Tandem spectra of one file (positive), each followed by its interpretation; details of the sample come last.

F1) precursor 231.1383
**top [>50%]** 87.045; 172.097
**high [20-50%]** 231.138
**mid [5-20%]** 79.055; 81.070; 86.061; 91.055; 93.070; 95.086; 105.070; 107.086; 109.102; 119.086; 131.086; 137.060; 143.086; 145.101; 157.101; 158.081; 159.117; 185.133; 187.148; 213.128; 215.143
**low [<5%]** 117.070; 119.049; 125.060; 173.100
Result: Composition C15H19O2+; not identified further. Retention time: 216 s.

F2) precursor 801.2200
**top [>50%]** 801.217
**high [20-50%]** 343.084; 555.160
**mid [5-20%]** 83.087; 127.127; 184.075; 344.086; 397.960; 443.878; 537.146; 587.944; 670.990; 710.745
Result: Not annotated. Retention time: 210 s.

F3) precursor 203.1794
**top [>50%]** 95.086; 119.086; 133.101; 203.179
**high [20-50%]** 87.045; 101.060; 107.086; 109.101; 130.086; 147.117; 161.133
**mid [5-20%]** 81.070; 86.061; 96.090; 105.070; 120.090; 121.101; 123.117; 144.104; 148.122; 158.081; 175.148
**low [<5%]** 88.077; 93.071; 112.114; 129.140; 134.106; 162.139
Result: Main product ions: 133.101 C10H13+, 119.086 C9H11+, 95.086 C7H11+. Composition C15H23+; not identified further. Retention time: 228 s.

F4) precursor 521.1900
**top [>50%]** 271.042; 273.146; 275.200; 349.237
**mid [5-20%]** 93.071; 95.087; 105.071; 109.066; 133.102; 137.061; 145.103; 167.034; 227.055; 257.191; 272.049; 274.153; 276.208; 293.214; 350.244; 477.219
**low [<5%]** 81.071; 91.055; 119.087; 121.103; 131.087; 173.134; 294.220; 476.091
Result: No annotation. Retention time: 232 s.

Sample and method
Source: Zea mays
Instrument: Q-Exactive
This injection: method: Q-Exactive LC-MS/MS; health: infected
Project: 3D-Maize I
Accession: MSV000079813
